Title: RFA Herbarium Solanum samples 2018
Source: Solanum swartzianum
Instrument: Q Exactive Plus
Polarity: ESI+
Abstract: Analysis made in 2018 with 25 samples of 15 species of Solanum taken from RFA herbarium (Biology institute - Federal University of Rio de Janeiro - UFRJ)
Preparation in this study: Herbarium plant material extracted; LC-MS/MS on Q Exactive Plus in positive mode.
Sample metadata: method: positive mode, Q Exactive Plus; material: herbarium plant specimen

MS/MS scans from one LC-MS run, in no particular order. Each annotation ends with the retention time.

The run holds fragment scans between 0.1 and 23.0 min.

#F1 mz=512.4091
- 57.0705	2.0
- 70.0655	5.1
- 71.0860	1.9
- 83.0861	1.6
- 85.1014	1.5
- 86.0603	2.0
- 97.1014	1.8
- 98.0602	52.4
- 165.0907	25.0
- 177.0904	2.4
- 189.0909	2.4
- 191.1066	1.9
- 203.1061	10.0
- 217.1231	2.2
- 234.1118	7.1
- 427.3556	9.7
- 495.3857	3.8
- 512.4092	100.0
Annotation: Composition C33H54NO3+; not identified further. (p = 0.92). Observed at 19.8 min.
Assigned peaks: 70.0655 C4H8N+; 98.0602 C5H8NO+; 165.0907 C10H13O2+; 177.0904 C11H13O2+; 189.0909 C12H13O2+; 203.1061 C13H15O2+; 234.1118 C13H16NO3+; 427.3556 C29H47O2+ loss of C4H7NO; 512.4092 C33H54NO3+ (precursor)

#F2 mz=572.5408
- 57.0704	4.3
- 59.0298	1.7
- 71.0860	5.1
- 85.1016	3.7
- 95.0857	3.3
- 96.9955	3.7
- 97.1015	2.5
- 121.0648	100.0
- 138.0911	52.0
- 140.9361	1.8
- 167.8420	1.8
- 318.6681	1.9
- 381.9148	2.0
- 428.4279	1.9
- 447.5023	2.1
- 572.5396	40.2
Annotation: Putatively N-[2-(4-hydroxyphenyl)ethyl]triacontanamide (C38H69NO2, [M+H]+): CCCCCCCCCCCCCCCCCCCCCCCCCCCCCC(=O)NCCc1ccc(O)cc1 Chain, branch and double-bond positions are not determined. Compound class: Benzenoids / Phenols. Observed at 21.5 min.
Assigned peaks: 57.0704 C4H9+; 71.0860 C5H11+; 85.1016 C6H13+; 95.0857 C7H11+; 121.0648 C8H9O+; 138.0911 C8H12NO+; 572.5396 C38H70NO2+ (precursor)

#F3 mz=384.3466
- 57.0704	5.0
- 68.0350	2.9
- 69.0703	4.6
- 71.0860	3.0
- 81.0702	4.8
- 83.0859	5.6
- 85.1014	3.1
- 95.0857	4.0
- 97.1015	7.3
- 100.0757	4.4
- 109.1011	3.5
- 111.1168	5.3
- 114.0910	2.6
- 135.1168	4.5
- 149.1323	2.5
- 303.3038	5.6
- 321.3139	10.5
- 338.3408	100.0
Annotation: Likely formula C23H45NO3 ([M+H]+, ion C23H46NO3+). Likely class: Fatty Acyls. (p = 0.95). Observed at 19.9 min.
Assigned peaks: 57.0704 C4H9+; 69.0703 C5H9+; 81.0702 C6H9+; 83.0859 C6H11+; 95.0857 C7H11+; 97.1015 C7H13+; 100.0757 C5H10NO+; 111.1168 C8H15+; 135.1168 C10H15+; 303.3038 C22H39+ loss of CH7NO3; 321.3139 C22H41O+ loss of CH5NO2; 338.3408 C22H44NO+ loss of CH2O2

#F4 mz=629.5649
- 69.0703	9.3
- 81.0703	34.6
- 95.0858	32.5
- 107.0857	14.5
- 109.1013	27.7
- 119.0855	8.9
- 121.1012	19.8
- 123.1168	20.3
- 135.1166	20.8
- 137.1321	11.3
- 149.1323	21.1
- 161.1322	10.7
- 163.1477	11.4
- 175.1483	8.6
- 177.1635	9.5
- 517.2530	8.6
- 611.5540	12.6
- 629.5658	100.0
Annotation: Best formula C45H72O as [M+H]+; not identified further. Observed at 21.1 min.
Assigned peaks: 69.0703 C5H9+; 81.0703 C6H9+; 95.0858 C7H11+; 107.0857 C8H11+; 109.1013 C8H13+; 119.0855 C9H11+; 121.1012 C9H13+; 123.1168 C9H15+; 135.1166 C10H15+; 137.1321 C10H17+; 149.1323 C11H17+; 161.1322 C12H17+; 163.1477 C12H19+; 175.1483 C13H19+; 177.1635 C13H21+; 611.5540 C45H71+ loss of H2O; 629.5658 C45H73O+ (precursor)

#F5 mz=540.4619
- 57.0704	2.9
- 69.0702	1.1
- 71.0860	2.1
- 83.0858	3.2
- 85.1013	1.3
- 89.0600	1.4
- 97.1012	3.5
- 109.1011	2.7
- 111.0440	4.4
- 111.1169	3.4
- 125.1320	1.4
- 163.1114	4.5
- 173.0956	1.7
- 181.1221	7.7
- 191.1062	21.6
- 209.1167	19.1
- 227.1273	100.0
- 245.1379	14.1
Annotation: Level 4: C32H62NO5+. Observed at 20.7 min.
Assigned peaks: 111.0440 C6H7O2+; 163.1114 C11H15O+; 181.1221 C11H17O2+; 191.1062 C12H15O2+; 209.1167 C12H17O3+; 227.1273 C12H19O4+; 245.1379 C12H21O5+

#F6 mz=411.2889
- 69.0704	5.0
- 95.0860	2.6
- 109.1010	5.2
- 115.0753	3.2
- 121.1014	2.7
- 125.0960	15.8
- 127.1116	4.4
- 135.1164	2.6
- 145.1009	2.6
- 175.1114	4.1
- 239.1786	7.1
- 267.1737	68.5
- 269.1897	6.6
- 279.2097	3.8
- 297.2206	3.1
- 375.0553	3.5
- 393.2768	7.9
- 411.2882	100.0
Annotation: Composition C27H39O3+; not identified further. (p = 1.00). Observed at 21.3 min.
Assigned peaks: 69.0704 C5H9+; 109.1010 C8H13+; 115.0753 C6H11O2+; 125.0960 C8H13O+; 127.1116 C8H15O+; 175.1114 C12H15O+; 239.1786 C18H23+; 267.1737 C19H23O+; 269.1897 C19H25O+; 279.2097 C21H27+; 297.2206 C21H29O+; 411.2882 C27H39O3+ (precursor)

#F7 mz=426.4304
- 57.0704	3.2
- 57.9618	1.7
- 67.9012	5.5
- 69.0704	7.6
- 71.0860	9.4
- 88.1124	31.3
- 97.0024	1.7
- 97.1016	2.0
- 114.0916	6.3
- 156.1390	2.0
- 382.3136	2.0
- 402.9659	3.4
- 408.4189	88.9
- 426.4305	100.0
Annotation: Likely formula C27H55NO2 ([M+H]+, ion C27H56NO2+). Likely class: Fatty Acyls. (p = 0.95). Observed at 20.0 min.
Assigned peaks: 69.0704 C5H9+; 71.0860 C5H11+; 88.1124 C5H14N+; 114.0916 C6H12NO+; 408.4189 C27H54NO+ loss of H2O; 426.4305 C27H56NO2+ (precursor)
Possible structures for C27H55NO2 [M+H]+ (probability): CCCCCCCCCCCCCCCCCCCC(O)CC(=O)NCCCCC (in silico): 14%; CCCCCNC(=O)CCCCCCCCCCCCCCCCCCCCCO (in silico): 4%; other: 82%

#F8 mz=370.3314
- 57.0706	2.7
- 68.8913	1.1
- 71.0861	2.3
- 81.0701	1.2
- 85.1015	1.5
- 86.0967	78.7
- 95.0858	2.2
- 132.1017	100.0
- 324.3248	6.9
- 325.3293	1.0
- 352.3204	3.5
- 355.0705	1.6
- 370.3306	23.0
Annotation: Likely formula C22H43NO3 ([M+H]+, ion C22H44NO3+). Likely class: Carboxylic acids and derivatives. (p = 1.00). Observed at 19.8 min.
Assigned peaks: 86.0967 C5H12N+; 132.1017 C6H14NO2+; 324.3248 C21H42NO+ loss of CH2O2; 370.3306 C22H44NO3+ (precursor)
Possible structures for C22H43NO3 [M+H]+ (probability): Leu-C16:0, CCCCCCCCCCCCCCCC(=O)NC(CC(C)C)C(=O)O: 30%; N-Palmitoyl isoleucine, CCCCCCCCCCCCCCCC(=O)NC(C(=O)O)C(C)CC: 9%; other: 61%

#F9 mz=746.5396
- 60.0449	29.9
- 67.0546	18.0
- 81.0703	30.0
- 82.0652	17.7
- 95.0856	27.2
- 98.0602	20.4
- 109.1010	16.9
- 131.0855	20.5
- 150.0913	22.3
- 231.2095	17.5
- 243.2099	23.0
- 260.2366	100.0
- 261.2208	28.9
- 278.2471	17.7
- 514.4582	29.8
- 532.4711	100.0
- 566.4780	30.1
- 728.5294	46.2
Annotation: Ion C40H76NO11+; neutral C40H75NO11, RDBE 4; structure open. Observed at 20.9 min.
Assigned peaks: 60.0449 C2H6NO+; 67.0546 C5H7+; 81.0703 C6H9+; 82.0652 C5H8N+; 95.0856 C7H11+; 98.0602 C5H8NO+; 109.1010 C8H13+; 131.0855 C10H11+; 150.0913 C9H12NO+; 231.2095 C17H27+; 243.2099 C18H27+; 260.2366 C18H30N+; 261.2208 C18H29O+; 278.2471 C18H32NO+; 532.4711 C34H62NO3+; 566.4780 C34H64NO5+; 728.5294 C40H74NO10+ loss of H2O

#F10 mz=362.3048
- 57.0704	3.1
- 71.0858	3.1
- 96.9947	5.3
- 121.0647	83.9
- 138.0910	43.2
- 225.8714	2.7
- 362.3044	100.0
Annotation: Composition C23H40NO2+; not identified further. (p = 1.00). Observed at 18.4 min.
Assigned peaks: 121.0647 C8H9O+; 138.0910 C8H12NO+; 362.3044 C23H40NO2+ (precursor)

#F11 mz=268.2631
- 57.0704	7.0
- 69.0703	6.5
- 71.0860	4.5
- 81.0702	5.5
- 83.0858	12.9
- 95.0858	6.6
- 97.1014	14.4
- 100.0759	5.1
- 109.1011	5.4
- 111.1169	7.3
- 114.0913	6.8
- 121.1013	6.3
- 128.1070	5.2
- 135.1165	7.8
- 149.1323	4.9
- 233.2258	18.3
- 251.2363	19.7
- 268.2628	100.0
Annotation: Composition C17H34NO+; not identified further. (p = 0.99). Observed at 18.3 min.
Assigned peaks: 57.0704 C4H9+; 69.0703 C5H9+; 71.0860 C5H11+; 81.0702 C6H9+; 83.0858 C6H11+; 95.0858 C7H11+; 97.1014 C7H13+; 100.0759 C5H10NO+; 109.1011 C8H13+; 111.1169 C8H15+; 114.0913 C6H12NO+; 121.1013 C9H13+; 128.1070 C7H14NO+; 135.1165 C10H15+; 233.2258 C17H29+ loss of H2O + NH3; 251.2363 C17H31O+ loss of NH3; 268.2628 C17H34NO+ (precursor)

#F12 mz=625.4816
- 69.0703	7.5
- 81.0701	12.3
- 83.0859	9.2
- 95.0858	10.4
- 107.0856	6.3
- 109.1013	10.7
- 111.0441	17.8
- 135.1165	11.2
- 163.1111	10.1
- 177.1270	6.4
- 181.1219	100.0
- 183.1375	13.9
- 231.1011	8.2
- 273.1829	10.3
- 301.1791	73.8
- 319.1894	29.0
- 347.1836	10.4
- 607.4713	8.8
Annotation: Ion formula probably C40H65O5+. (p = 0.78). Observed at 20.0 min.
Assigned peaks: 69.0703 C5H9+; 81.0701 C6H9+; 83.0859 C6H11+; 95.0858 C7H11+; 107.0856 C8H11+; 109.1013 C8H13+; 111.0441 C6H7O2+; 135.1165 C10H15+; 163.1111 C11H15O+; 177.1270 C12H17O+; 181.1219 C11H17O2+; 183.1375 C11H19O2+; 231.1011 C14H15O3+; 301.1791 C19H25O3+; 319.1894 C19H27O4+; 607.4713 C40H63O4+ loss of H2O

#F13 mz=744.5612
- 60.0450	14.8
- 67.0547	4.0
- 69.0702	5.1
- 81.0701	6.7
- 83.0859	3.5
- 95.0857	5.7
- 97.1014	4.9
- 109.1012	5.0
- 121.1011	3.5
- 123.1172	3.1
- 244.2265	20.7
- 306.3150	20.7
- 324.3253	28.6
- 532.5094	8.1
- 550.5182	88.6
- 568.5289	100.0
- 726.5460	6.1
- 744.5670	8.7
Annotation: Likely formula C41H77NO10 ([M+H]+, ion C41H78NO10+). Likely class: Sphingolipids. (p = 0.91). Observed at 21.0 min.
Assigned peaks: 60.0450 C2H6NO+; 67.0547 C5H7+; 69.0702 C5H9+; 81.0701 C6H9+; 95.0857 C7H11+; 97.1014 C7H13+; 109.1012 C8H13+; 244.2265 C14H30NO2+; 306.3150 C21H40N+; 324.3253 C21H42NO+; 532.5094 C35H66NO2+; 550.5182 C35H68NO3+; 568.5289 C35H70NO4+; 744.5670 C41H78NO10+ (precursor)
Possible structures for C41H77NO10 [M+H]+ (probability): CCCCCCCCCCCCC(O)C(=O)NC(COC1OC(C(=O)O)C(O)C(O)C1O)C(O)CCCCCCCCCC1CC1CCCCCC: 50%; other: 50%

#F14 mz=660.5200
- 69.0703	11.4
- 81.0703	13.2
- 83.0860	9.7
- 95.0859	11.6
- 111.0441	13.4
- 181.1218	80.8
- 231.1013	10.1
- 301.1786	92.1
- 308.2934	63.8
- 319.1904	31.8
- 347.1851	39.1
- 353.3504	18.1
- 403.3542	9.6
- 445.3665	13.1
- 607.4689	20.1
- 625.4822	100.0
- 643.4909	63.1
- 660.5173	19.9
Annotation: Likely formula C40H66O6 ([M+NH4]+, ion C40H70NO6+). (p = 0.92). Observed at 19.8 min.
Assigned peaks: 69.0703 C5H9+; 81.0703 C6H9+; 83.0860 C6H11+; 95.0859 C7H11+; 111.0441 C6H7O2+; 181.1218 C11H17O2+; 231.1013 C14H15O3+; 301.1786 C19H25O3+; 319.1904 C19H27O4+; 347.1851 C20H27O5+; 445.3665 C29H49O3+; 625.4822 C40H65O5+ loss of H2O + NH3; 643.4909 C40H67O6+ loss of NH3; 660.5173 C40H70NO6+ (precursor)
Possible structures for C40H66O6 [M+NH4]+ (probability): Cc1c(C)c2c(c(C)c1OCC(=O)CC(CCC(=O)C(C)C)C(=O)O)CCC(C)(CCCC(C)CCCC(C)CCCC(C)C)O2: 24%; other: 76%

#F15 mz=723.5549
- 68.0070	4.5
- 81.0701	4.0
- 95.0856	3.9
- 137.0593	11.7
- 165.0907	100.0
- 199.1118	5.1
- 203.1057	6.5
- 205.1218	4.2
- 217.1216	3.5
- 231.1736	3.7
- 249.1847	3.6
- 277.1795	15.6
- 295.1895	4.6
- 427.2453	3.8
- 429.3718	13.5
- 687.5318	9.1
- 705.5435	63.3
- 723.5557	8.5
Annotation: Formula C46H74O6 ([M+H]+), rings plus double bonds: 10. No structure assigned. Observed at 19.7 min.
Assigned peaks: 137.0593 C8H9O2+; 165.0907 C10H13O2+; 199.1118 C14H15O+; 203.1057 C13H15O2+; 205.1218 C13H17O2+; 277.1795 C17H25O3+; 295.1895 C17H27O4+; 429.3718 C29H49O2+; 705.5435 C46H73O5+ loss of H2O; 723.5557 C46H75O6+ (precursor)

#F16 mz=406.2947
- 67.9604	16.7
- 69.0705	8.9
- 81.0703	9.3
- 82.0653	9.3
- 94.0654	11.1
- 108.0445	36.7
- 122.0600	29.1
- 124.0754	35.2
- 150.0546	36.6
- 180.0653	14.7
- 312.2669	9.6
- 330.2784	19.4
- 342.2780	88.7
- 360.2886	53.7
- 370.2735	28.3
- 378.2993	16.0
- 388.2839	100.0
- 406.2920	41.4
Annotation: Composition C24H40NO4+; not identified further. (p = 0.98). Observed at 18.4 min.
Assigned peaks: 69.0705 C5H9+; 81.0703 C6H9+; 82.0653 C5H8N+; 94.0654 C6H8N+; 108.0445 C6H6NO+; 122.0600 C7H8NO+; 124.0754 C7H10NO+; 150.0546 C8H8NO2+; 180.0653 C9H10NO3+; 330.2784 C22H36NO+ loss of C2H4O3; 342.2780 C23H36NO+ loss of CH2O2 + H2O; 360.2886 C23H38NO2+ loss of CH2O2; 370.2735 C24H36NO2+ loss of 2 H2O; 378.2993 C23H40NO3+ loss of CO; 388.2839 C24H38NO3+ loss of H2O; 406.2920 C24H40NO4+ (precursor)

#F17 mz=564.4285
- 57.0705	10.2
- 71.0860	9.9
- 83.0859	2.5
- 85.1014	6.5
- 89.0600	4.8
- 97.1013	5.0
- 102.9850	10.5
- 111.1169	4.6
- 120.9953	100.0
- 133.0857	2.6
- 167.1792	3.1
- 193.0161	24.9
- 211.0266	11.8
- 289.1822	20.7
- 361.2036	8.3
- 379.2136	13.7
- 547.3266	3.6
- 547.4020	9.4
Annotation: Composition C30H62NO6S+; not identified further. Likely class: Carboxylic acids and derivatives. (p = 0.98). Observed at 21.1 min.
Assigned peaks: 57.0705 C4H9+; 71.0860 C5H11+; 85.1014 C6H13+; 97.1013 C7H13+; 102.9850 C3H3O2S+; 111.1169 C8H15+; 120.9953 C3H5O3S+; 193.0161 C6H9O5S+; 211.0266 C6H11O6S+; 379.2136 C18H35O6S+; 547.4020 C30H59O6S+ loss of NH3
